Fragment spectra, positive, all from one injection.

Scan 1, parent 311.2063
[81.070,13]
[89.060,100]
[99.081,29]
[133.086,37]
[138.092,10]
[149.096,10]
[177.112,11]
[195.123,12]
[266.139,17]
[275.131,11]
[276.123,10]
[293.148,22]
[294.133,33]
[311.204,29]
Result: Likely formula C14H30O7 ([M+H]+, ion C14H31O7+). (p = 0.94). It comes off at 3.9 min.
Structure candidates for C14H30O7 [M+H]+, most likely first: CCC(CO)(CO)COCCOCCOCCOCCO 23%; not listed 77%
Annotated peaks: 311.204 C14H31O7+ precursor; 195.123 C8H19O5+ loss of C6H12O2; 177.112 C8H17O4+ loss of C6H14O3; 149.096 C10H13O+ loss of C4H18O6; 133.086 C6H13O3+ loss of C8H18O4; 99.081 C6H11O+; 89.060 C4H9O2+; 81.070 C6H9+

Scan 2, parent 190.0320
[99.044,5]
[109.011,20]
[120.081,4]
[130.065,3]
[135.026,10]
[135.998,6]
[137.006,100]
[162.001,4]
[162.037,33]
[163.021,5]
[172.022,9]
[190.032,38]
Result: Composition C10H8NOS+; not identified further. (p = 0.99). It comes off at 3.7 min.
Annotated peaks: 190.032 C10H8NOS+ precursor; 172.022 C10H6NS+ loss of H2O; 163.021 C9H7OS+ loss of HCN; 162.037 C9H8NS+ loss of CO; 137.006 C7H5OS+ loss of C3H3N; 135.026 C8H7S+ loss of C2HNO; 109.011 C6H5S+ loss of C4H3NO

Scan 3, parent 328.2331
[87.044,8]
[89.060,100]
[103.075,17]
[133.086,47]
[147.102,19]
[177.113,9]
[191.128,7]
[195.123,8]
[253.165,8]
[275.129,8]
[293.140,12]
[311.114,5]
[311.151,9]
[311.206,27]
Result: Likely formula C14H30O7 ([M+NH4]+, ion C14H34NO7+). (p = 0.99). It comes off at 4.0 min.
Structure candidates for C14H30O7 [M+NH4]+, most likely first: OCCCOCCOCCOCCOCCOCCCO 10%; OCCCOCCCOCCOCCOCCOCCO (in silico) 5%; CC(O)COC(C)COCCOCCOCCOCCO (in silico) 4%; not listed 81%
Annotated peaks: 311.206 C14H31O7+ loss of NH3; 253.165 C11H25O6+ loss of C3H9NO; 195.123 C8H19O5+ loss of C6H15NO2; 177.113 C8H17O4+ loss of C6H17NO3; 147.102 C7H15O3+ loss of C7H19NO4; 133.086 C6H13O3+ loss of C8H21NO4; 103.075 C5H11O2+; 89.060 C4H9O2+; 87.044 C4H7O2+

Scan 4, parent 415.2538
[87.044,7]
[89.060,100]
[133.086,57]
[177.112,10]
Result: Formula C18H38O10, ion [M+H]+. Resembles Nonaethylene glycol (OCCOCCOCCOCCOCCOCCOCCOCCOCCO) but not peak for peak; possibly an isomer. (Organic oxygen compounds / Organooxygen compounds). It comes off at 3.8 min.
Annotated peaks: 177.112 C8H17O4+; 133.086 C6H13O3+; 89.060 C4H9O2+; 87.044 C4H7O2+

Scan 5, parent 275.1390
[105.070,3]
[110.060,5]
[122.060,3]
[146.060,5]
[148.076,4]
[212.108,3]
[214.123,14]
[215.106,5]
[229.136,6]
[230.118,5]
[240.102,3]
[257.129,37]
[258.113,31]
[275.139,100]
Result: Composition C15H19N2O3+; not identified further. (p = 0.99). It comes off at 3.9 min.
Annotated peaks: 275.139 C15H19N2O3+ precursor; 258.113 C15H16NO3+ loss of NH3; 257.129 C15H17N2O2+ loss of H2O; 240.102 C15H14NO2+ loss of H2O + NH3; 230.118 C14H16NO2+ loss of CH3NO; 215.106 C14H15O2+ loss of CH4N2O; 214.123 C14H16NO+ loss of CH3NO2; 212.108 C14H14NO+ loss of CH5NO2; 148.076 C9H10NO+ loss of C6H9NO2; 146.060 C9H8NO+ loss of C6H11NO2; 122.060 C7H8NO+ loss of C8H11NO2; 110.060 C6H8NO+ loss of C9H11NO2; 105.070 C8H9+ loss of C7H10N2O3

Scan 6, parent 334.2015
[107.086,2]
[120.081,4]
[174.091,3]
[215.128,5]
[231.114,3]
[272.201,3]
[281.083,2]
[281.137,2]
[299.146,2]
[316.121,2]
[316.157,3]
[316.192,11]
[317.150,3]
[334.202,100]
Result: Ion formula probably C19H28NO4+. (p = 0.72). It comes off at 4.0 min.
Annotated peaks: 334.202 C19H28NO4+ precursor; 316.192 C19H26NO3+ loss of H2O; 272.201 C18H26NO+ loss of CH2O3; 215.128 C11H19O4+ loss of C8H9N; 174.091 C11H12NO+ loss of C8H16O3; 120.081 C8H10N+; 107.086 C8H11+

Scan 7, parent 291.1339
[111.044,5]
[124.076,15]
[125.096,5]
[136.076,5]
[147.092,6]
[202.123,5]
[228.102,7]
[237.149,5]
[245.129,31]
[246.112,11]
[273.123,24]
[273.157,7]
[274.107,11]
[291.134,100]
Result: Composition C15H19N2O4+; not identified further. (p = 0.99). It comes off at 3.9 min.
Annotated peaks: 291.134 C15H19N2O4+ precursor; 274.107 C15H16NO4+ loss of NH3; 273.123 C15H17N2O3+ loss of H2O; 246.112 C14H16NO3+ loss of CH3NO; 245.129 C14H17N2O2+ loss of CH2O2; 228.102 C14H14NO2+ loss of CH5NO2; 202.123 C13H16NO+ loss of C2H3NO3; 147.092 C9H11N2+ loss of C6H8O4; 136.076 C8H10NO+ loss of C7H9NO3; 125.096 C8H13O+ loss of C7H6N2O3; 124.076 C7H10NO+ loss of C8H9NO3; 111.044 C6H7O2+ loss of C9H12N2O2

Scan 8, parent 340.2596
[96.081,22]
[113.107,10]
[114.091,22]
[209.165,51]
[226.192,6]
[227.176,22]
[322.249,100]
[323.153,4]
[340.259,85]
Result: Composition C18H34N3O3+; not identified further. Class: Lactams. (p = 0.99). It comes off at 3.8 min.
Annotated peaks: 340.259 C18H34N3O3+ precursor; 322.249 C18H32N3O2+ loss of H2O; 227.176 C12H23N2O2+ loss of C6H11NO; 226.192 C12H24N3O+ loss of C6H10O2; 209.165 C12H21N2O+ loss of C6H13NO2; 114.091 C6H12NO+; 113.107 C6H13N2+; 96.081 C6H10N+

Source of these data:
Source given for the study: environmental samples
Mass spectrometer: Q Exactive
Study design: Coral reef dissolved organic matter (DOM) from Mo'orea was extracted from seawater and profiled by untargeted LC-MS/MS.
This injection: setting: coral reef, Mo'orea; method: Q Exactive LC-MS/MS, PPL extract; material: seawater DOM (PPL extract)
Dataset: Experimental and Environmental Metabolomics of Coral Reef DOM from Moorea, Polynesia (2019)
